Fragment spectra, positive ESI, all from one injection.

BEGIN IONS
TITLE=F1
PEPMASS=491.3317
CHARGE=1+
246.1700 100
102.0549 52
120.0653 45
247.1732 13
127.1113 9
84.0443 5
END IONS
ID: Ion formula C24H47N2O8+; adduct and structure open. (p = 0.98). Eluted at 7.6 min.
Annotated peaks: 84.0443 C4H6NO+ | 102.0549 C4H8NO2+ | 120.0653 C4H10NO3+ | 127.1113 C8H15O+ | 246.1700 C12H24NO4+

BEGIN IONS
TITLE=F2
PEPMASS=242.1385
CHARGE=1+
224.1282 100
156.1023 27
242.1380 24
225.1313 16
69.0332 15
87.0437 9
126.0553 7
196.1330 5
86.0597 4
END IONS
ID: Ion formula C12H20NO4+; adduct and structure open. (p = 1.00). Eluted at 6.2 min.
Annotated peaks: 69.0332 C4H5O+ | 86.0597 C4H8NO+ | 87.0437 C4H7O2+ | 126.0553 C6H8NO2+ | 156.1023 C8H14NO2+ loss of C4H6O2 | 196.1330 C11H18NO2+ loss of CH2O2 | 224.1282 C12H18NO3+ loss of H2O | 242.1380 C12H20NO4+ precursor

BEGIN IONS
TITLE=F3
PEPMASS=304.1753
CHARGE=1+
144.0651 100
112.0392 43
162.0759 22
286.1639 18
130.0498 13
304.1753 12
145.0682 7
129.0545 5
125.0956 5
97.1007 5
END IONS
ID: Ion formula C14H26NO6+; adduct and structure open. (p = 0.99). Eluted at 6.8 min.
Annotated peaks: 97.1007 C7H13+ | 112.0392 C5H6NO2+ | 125.0956 C8H13O+ | 129.0545 C6H9O3+ | 130.0498 C5H8NO3+ | 144.0651 C6H10NO3+ | 162.0759 C6H12NO4+ | 286.1639 C14H24NO5+ loss of H2O | 304.1753 C14H26NO6+ precursor

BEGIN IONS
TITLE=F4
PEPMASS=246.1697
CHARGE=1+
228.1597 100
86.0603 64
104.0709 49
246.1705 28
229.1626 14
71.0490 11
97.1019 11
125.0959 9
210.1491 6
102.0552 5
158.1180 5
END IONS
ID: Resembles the [M+H]+ spectrum of 3-hydroxylauroyl GABA (CCCCCCCCCC(O)CC(=O)NCCCC(=O)O, m/z 302.2326); the precursor differs by -C4H8. Likely C12H23NO4, observed as [M+H]+. The link is tentative. Eluted at 6.0 min.
Annotated peaks: 86.0603 C4H8NO+ | 97.1019 C7H13+ | 104.0709 C4H10NO2+ | 125.0959 C8H13O+ | 210.1491 C12H20NO2+ loss of 2 H2O | 228.1597 C12H22NO3+ loss of H2O | 246.1705 C12H24NO4+ precursor

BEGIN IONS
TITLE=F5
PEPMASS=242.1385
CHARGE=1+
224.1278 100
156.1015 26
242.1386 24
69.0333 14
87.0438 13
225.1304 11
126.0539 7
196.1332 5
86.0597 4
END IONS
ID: Ion formula C12H20NO4+; adduct and structure open. (p = 1.00). Eluted at 6.1 min.
Annotated peaks: 69.0333 C4H5O+ | 86.0597 C4H8NO+ | 87.0438 C4H7O2+ | 126.0539 C6H8NO2+ | 156.1015 C8H14NO2+ loss of C4H6O2 | 196.1332 C11H18NO2+ loss of CH2O2 | 224.1278 C12H18NO3+ loss of H2O | 242.1386 C12H20NO4+ precursor

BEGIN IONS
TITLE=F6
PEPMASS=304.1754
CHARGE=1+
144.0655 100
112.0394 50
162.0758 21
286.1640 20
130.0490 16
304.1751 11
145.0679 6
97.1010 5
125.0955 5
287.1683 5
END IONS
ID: Ion formula C14H26NO6+; adduct and structure open. (p = 0.99). Eluted at 6.8 min.
Annotated peaks: 97.1010 C7H13+ | 112.0394 C5H6NO2+ | 125.0955 C8H13O+ | 130.0490 C5H8NO3+ | 144.0655 C6H10NO3+ | 162.0758 C6H12NO4+ | 286.1640 C14H24NO5+ loss of H2O | 304.1751 C14H26NO6+ precursor

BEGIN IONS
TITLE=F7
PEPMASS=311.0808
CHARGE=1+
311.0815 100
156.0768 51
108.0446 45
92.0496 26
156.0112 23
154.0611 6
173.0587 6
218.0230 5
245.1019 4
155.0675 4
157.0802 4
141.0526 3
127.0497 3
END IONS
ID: Sulfadimethoxine, C12H14N4O4S, [M+H]+, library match (level 2). SMILES COc1cc(NS(=O)(=O)c2ccc(N)cc2)nc(OC)n1 Alternative with the same formula: Sulfadoxine (COc1ncnc(NS(=O)(=O)c2ccc(N)cc2)c1OC). Eluted at 6.1 min.
Annotated peaks: 92.0496 C6H6N+ | 108.0446 C6H6NO+ | 127.0497 C5H7N2O2+ | 154.0611 C6H8N3O2+ | 156.0112 C6H6NO2S+ | 156.0768 C6H10N3O2+ | 218.0230 C6H8N3O4S+ loss of C6H7N | 245.1019 C12H13N4O2+ loss of H2O2S | 311.0815 C12H15N4O4S+ precursor

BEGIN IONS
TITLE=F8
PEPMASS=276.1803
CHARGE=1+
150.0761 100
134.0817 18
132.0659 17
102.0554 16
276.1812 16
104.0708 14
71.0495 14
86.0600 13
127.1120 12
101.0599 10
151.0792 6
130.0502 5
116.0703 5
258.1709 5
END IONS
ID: Ion formula probably C13H26NO5+. (p = 0.82). Eluted at 7.0 min.
Annotated peaks: 71.0495 C4H7O+ | 86.0600 C4H8NO+ | 101.0599 C5H9O2+ | 102.0554 C4H8NO2+ | 104.0708 C4H10NO2+ | 116.0703 C5H10NO2+ | 127.1120 C8H15O+ | 130.0502 C5H8NO3+ | 132.0659 C5H10NO3+ | 134.0817 C5H12NO3+ | 150.0761 C5H12NO4+ | 258.1709 C13H24NO4+ loss of H2O | 276.1812 C13H26NO5+ precursor

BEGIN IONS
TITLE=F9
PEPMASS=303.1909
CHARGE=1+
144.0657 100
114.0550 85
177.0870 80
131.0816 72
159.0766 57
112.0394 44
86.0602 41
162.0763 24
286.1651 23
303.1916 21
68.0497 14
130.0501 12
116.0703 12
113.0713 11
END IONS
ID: Likely formula C14H26N2O5 ([M+H]+, ion C14H27N2O5+). (p = 0.83). Eluted at 6.9 min.
Annotated peaks: 68.0497 C4H6N+ | 86.0602 C4H8NO+ | 112.0394 C5H6NO2+ | 113.0713 C5H9N2O+ | 114.0550 C5H8NO2+ | 116.0703 C5H10NO2+ | 130.0501 C5H8NO3+ | 131.0816 C5H11N2O2+ | 144.0657 C6H10NO3+ | 159.0766 C6H11N2O3+ | 162.0763 C6H12NO4+ | 177.0870 C6H13N2O4+ | 286.1651 C14H24NO5+ loss of NH3 | 303.1916 C14H27N2O5+ precursor

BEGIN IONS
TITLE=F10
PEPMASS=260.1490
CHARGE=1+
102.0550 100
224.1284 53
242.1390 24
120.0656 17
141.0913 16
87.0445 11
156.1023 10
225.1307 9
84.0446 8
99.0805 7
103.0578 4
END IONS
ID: Likely formula C12H21NO5 ([M+H]+, ion C12H22NO5+). (p = 0.99). Eluted at 6.2 min.
Annotated peaks: 84.0446 C4H6NO+ | 87.0445 C4H7O2+ | 99.0805 C6H11O+ | 102.0550 C4H8NO2+ | 120.0656 C4H10NO3+ | 141.0913 C8H13O2+ | 156.1023 C8H14NO2+ | 224.1284 C12H18NO3+ loss of 2 H2O | 242.1390 C12H20NO4+ loss of H2O

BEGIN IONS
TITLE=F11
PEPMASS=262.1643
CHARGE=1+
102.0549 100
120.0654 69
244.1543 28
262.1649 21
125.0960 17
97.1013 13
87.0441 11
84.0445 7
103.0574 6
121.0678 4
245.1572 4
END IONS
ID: Likely formula C12H23NO5 ([M+H]+, ion C12H24NO5+). (p = 0.99). Eluted at 6.0 min.
Annotated peaks: 84.0445 C4H6NO+ | 87.0441 C4H7O2+ | 97.1013 C7H13+ | 102.0549 C4H8NO2+ | 120.0654 C4H10NO3+ | 125.0960 C8H13O+ | 244.1543 C12H22NO4+ loss of H2O | 262.1649 C12H24NO5+ precursor

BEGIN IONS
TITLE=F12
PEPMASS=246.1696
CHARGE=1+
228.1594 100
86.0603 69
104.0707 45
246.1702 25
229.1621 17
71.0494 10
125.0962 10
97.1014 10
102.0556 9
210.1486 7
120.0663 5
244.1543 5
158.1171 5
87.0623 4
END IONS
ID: Ion formula C12H24NO4+; adduct and structure open. (p = 1.00). Eluted at 6.0 min.
Annotated peaks: 71.0494 C4H7O+ | 86.0603 C4H8NO+ | 97.1014 C7H13+ | 102.0556 C4H8NO2+ | 104.0707 C4H10NO2+ | 120.0663 C4H10NO3+ | 125.0962 C8H13O+ | 158.1171 C8H16NO2+ loss of C4H8O2 | 210.1486 C12H20NO2+ loss of 2 H2O | 228.1594 C12H22NO3+ loss of H2O | 246.1702 C12H24NO4+ precursor

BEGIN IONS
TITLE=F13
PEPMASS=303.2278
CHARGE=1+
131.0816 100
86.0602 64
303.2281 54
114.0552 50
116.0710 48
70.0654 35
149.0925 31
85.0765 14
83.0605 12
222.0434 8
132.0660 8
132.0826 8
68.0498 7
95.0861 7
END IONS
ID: Likely formula C15H30N2O4 ([M+H]+, ion C15H31N2O4+). (p = 0.99). Eluted at 7.6 min.
Annotated peaks: 68.0498 C4H6N+ | 70.0654 C4H8N+ | 83.0605 C4H7N2+ | 85.0765 C4H9N2+ | 86.0602 C4H8NO+ | 95.0861 C7H11+ | 114.0552 C5H8NO2+ | 116.0710 C5H10NO2+ | 131.0816 C5H11N2O2+ | 132.0660 C5H10NO3+ | 149.0925 C5H13N2O3+ | 303.2281 C15H31N2O4+ precursor

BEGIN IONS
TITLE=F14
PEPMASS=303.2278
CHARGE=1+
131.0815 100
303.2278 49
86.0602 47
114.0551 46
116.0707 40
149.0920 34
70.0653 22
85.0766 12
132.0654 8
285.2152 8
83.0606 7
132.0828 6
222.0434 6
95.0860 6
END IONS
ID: Likely formula C15H30N2O4 ([M+H]+, ion C15H31N2O4+). (p = 0.99). Eluted at 7.6 min.
Annotated peaks: 70.0653 C4H8N+ | 83.0606 C4H7N2+ | 85.0766 C4H9N2+ | 86.0602 C4H8NO+ | 95.0860 C7H11+ | 114.0551 C5H8NO2+ | 116.0707 C5H10NO2+ | 131.0815 C5H11N2O2+ | 132.0654 C5H10NO3+ | 149.0920 C5H13N2O3+ | 303.2278 C15H31N2O4+ precursor

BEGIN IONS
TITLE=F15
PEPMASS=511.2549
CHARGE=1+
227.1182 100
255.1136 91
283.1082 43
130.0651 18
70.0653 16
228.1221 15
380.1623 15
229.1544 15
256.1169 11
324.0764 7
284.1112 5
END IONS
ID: Likely formula C27H34N4O6 ([M+H]+, ion C27H35N4O6+). (p = 0.97). Eluted at 7.2 min.
Annotated peaks: 70.0653 C4H8N+ | 130.0651 C9H8N+ | 227.1182 C14H15N2O+ | 229.1544 C11H21N2O3+ | 255.1136 C15H15N2O2+ | 283.1082 C16H15N2O3+

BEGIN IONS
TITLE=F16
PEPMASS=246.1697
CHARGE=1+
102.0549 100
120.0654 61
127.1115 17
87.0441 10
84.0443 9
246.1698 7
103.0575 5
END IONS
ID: Ion formula C12H24NO4+; adduct and structure open. (p = 1.00). Eluted at 7.6 min.
Annotated peaks: 84.0443 C4H6NO+ | 87.0441 C4H7O2+ | 102.0549 C4H8NO2+ | 120.0654 C4H10NO3+ | 127.1115 C8H15O+ | 246.1698 C12H24NO4+ precursor

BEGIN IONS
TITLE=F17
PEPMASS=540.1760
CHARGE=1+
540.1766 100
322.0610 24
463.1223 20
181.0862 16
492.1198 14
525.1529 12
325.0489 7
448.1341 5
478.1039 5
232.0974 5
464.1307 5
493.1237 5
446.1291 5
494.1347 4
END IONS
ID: Best formula C23H22FN9O6 as [M+H]+; not identified further. Eluted at 6.1 min.
Annotated peaks: 446.1291 C20H16N9O4+ loss of C3H7FO2 | 448.1341 C21H18N7O5+ loss of C2H5FN2O | 463.1223 C21H17N7O6+• | 464.1307 C21H18N7O6+ loss of C2H5FN2 | 478.1039 C20H13FN9O5+ loss of C3H10O | 492.1198 C21H15FN9O5+ loss of C2H8O | 494.1347 C21H17FN9O5+ loss of C2H6O | 525.1529 C22H20FN9O6+• | 540.1766 C23H23FN9O6+ precursor

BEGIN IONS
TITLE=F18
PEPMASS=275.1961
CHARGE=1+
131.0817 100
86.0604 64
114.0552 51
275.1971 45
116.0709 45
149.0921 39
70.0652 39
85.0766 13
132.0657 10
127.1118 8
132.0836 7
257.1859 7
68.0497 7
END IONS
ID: Ion formula C13H27N2O4+; adduct and structure open. (p = 1.00). Eluted at 6.0 min.
Annotated peaks: 68.0497 C4H6N+ | 70.0652 C4H8N+ | 85.0766 C4H9N2+ | 86.0604 C4H8NO+ | 114.0552 C5H8NO2+ | 116.0709 C5H10NO2+ | 127.1118 C8H15O+ | 131.0817 C5H11N2O2+ | 132.0657 C5H10NO3+ | 149.0921 C5H13N2O3+ | 257.1859 C13H25N2O3+ loss of H2O | 275.1971 C13H27N2O4+ precursor

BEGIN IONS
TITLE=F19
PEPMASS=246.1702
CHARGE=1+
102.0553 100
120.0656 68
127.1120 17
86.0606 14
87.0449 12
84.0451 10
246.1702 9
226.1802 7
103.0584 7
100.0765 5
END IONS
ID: Ion formula C12H24NO4+; adduct and structure open. (p = 1.00). Eluted at 7.8 min.
Annotated peaks: 84.0451 C4H6NO+ | 86.0606 C4H8NO+ | 87.0449 C4H7O2+ | 100.0765 C5H10NO+ | 102.0553 C4H8NO2+ | 120.0656 C4H10NO3+ | 127.1120 C8H15O+ | 246.1702 C12H24NO4+ precursor

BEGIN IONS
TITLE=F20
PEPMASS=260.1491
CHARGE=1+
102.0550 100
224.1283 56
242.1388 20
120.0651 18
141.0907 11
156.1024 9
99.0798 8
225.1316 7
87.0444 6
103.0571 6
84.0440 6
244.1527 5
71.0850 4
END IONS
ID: Likely formula C12H21NO5 ([M+H]+, ion C12H22NO5+). (p = 0.99). Eluted at 6.2 min.
Annotated peaks: 71.0850 C5H11+ | 84.0440 C4H6NO+ | 87.0444 C4H7O2+ | 99.0798 C6H11O+ | 102.0550 C4H8NO2+ | 120.0651 C4H10NO3+ | 141.0907 C8H13O2+ | 156.1024 C8H14NO2+ | 224.1283 C12H18NO3+ loss of 2 H2O | 242.1388 C12H20NO4+ loss of H2O

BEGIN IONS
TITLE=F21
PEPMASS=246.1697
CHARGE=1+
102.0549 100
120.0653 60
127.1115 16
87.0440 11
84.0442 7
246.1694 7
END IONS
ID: Ion formula C12H24NO4+; adduct and structure open. (p = 1.00). Eluted at 7.5 min.
Annotated peaks: 84.0442 C4H6NO+ | 87.0440 C4H7O2+ | 102.0549 C4H8NO2+ | 120.0653 C4H10NO3+ | 127.1115 C8H15O+ | 246.1694 C12H24NO4+ precursor

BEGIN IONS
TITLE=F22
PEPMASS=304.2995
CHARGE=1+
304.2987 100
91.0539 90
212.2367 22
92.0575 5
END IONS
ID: [M]+ of C21H38N: Benzododecinium, CCCCCCCCCCCC[N+](C)(C)Cc1ccccc1, or an isomer much like it. Class: Benzene and substituted derivatives. (p = 0.97). Eluted at 11.7 min.
Annotated peaks: 91.0539 C7H7+ | 212.2367 C14H30N+ loss of C7H8 | 304.2987 C21H38N+ precursor
Structure candidates for C21H38N [M]+, most likely first: Benzododecinium, CCCCCCCCCCCC[N+](C)(C)Cc1ccccc1 0.97 | other 0.03

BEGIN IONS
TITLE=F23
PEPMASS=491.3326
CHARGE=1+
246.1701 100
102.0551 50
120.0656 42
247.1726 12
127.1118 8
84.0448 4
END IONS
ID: Ion formula C24H47N2O8+; adduct and structure open. (p = 0.98). Eluted at 7.6 min.
Annotated peaks: 84.0448 C4H6NO+ | 102.0551 C4H8NO2+ | 120.0656 C4H10NO3+ | 127.1118 C8H15O+ | 246.1701 C12H24NO4+

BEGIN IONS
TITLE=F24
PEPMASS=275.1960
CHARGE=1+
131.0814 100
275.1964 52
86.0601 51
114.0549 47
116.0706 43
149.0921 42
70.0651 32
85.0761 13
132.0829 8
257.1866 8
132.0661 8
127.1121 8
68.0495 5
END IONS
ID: Ion formula C13H27N2O4+; adduct and structure open. (p = 1.00). Eluted at 6.0 min.
Annotated peaks: 68.0495 C4H6N+ | 70.0651 C4H8N+ | 85.0761 C4H9N2+ | 86.0601 C4H8NO+ | 114.0549 C5H8NO2+ | 116.0706 C5H10NO2+ | 127.1121 C8H15O+ | 131.0814 C5H11N2O2+ | 132.0661 C5H10NO3+ | 149.0921 C5H13N2O3+ | 257.1866 C13H25N2O3+ loss of H2O | 275.1964 C13H27N2O4+ precursor

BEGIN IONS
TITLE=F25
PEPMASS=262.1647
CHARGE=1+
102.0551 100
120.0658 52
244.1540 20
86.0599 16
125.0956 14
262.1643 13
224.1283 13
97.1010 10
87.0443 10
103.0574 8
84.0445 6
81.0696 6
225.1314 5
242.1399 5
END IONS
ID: Likely formula C12H23NO5 ([M+H]+, ion C12H24NO5+). (p = 0.97). Eluted at 6.1 min.
Annotated peaks: 81.0696 C6H9+ | 84.0445 C4H6NO+ | 86.0599 C4H8NO+ | 87.0443 C4H7O2+ | 97.1010 C7H13+ | 102.0551 C4H8NO2+ | 120.0658 C4H10NO3+ | 125.0956 C8H13O+ | 244.1540 C12H22NO4+ loss of H2O | 262.1643 C12H24NO5+ precursor

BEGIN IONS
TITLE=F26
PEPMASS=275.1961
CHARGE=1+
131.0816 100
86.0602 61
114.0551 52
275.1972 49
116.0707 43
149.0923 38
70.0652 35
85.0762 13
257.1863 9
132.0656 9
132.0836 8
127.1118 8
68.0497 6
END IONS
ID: Ion formula C13H27N2O4+; adduct and structure open. (p = 1.00). Eluted at 6.0 min.
Annotated peaks: 68.0497 C4H6N+ | 70.0652 C4H8N+ | 85.0762 C4H9N2+ | 86.0602 C4H8NO+ | 114.0551 C5H8NO2+ | 116.0707 C5H10NO2+ | 127.1118 C8H15O+ | 131.0816 C5H11N2O2+ | 132.0656 C5H10NO3+ | 149.0923 C5H13N2O3+ | 257.1863 C13H25N2O3+ loss of H2O | 275.1972 C13H27N2O4+ precursor

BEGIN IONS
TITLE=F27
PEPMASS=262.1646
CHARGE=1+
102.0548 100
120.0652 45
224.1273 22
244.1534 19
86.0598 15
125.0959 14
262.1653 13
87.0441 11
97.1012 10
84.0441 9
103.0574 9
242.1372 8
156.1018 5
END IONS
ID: Likely formula C12H23NO5 ([M+H]+, ion C12H24NO5+). (p = 0.96). Eluted at 6.1 min.
Annotated peaks: 84.0441 C4H6NO+ | 86.0598 C4H8NO+ | 87.0441 C4H7O2+ | 97.1012 C7H13+ | 102.0548 C4H8NO2+ | 120.0652 C4H10NO3+ | 125.0959 C8H13O+ | 156.1018 C8H14NO2+ | 244.1534 C12H22NO4+ loss of H2O | 262.1653 C12H24NO5+ precursor

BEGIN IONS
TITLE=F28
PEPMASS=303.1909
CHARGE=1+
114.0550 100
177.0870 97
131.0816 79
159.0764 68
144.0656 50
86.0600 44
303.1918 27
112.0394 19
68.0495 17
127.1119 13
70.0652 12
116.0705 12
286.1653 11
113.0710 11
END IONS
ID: Ion formula C14H27N2O5+; adduct and structure open. (p = 0.95). Eluted at 6.9 min.
Annotated peaks: 68.0495 C4H6N+ | 70.0652 C4H8N+ | 86.0600 C4H8NO+ | 112.0394 C5H6NO2+ | 113.0710 C5H9N2O+ | 114.0550 C5H8NO2+ | 116.0705 C5H10NO2+ | 127.1119 C8H15O+ | 131.0816 C5H11N2O2+ | 144.0656 C6H10NO3+ | 159.0764 C6H11N2O3+ | 177.0870 C6H13N2O4+ | 286.1653 C14H24NO5+ loss of NH3 | 303.1918 C14H27N2O5+ precursor

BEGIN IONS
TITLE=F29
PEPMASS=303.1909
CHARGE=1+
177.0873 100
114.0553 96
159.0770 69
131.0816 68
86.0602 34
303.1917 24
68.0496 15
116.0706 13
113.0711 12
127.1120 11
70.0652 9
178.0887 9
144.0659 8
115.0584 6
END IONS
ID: Ion formula C14H27N2O5+; adduct and structure open. (p = 0.95). Eluted at 7.2 min.
Annotated peaks: 68.0496 C4H6N+ | 70.0652 C4H8N+ | 86.0602 C4H8NO+ | 113.0711 C5H9N2O+ | 114.0553 C5H8NO2+ | 116.0706 C5H10NO2+ | 127.1120 C8H15O+ | 131.0816 C5H11N2O2+ | 144.0659 C6H10NO3+ | 159.0770 C6H11N2O3+ | 177.0873 C6H13N2O4+ | 303.1917 C14H27N2O5+ precursor

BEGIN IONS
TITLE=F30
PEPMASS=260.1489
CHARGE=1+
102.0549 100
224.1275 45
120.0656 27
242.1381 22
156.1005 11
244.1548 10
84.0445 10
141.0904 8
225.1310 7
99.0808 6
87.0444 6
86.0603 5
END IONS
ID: Likely formula C12H21NO5 ([M+H]+, ion C12H22NO5+). (p = 0.99). Eluted at 6.1 min.
Annotated peaks: 84.0445 C4H6NO+ | 86.0603 C4H8NO+ | 87.0444 C4H7O2+ | 99.0808 C6H11O+ | 102.0549 C4H8NO2+ | 120.0656 C4H10NO3+ | 141.0904 C8H13O2+ | 224.1275 C12H18NO3+ loss of 2 H2O | 242.1381 C12H20NO4+ loss of H2O

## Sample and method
Organism or sample type: Burkholderia cenocepacia
MS platform: impact II
Run details: medium: M9 minimal medium; genotype: hmgA mutant (pyomelanin-producing); method: positive mode, impact II; extract: C18 SPE; strain: K56-2
Study: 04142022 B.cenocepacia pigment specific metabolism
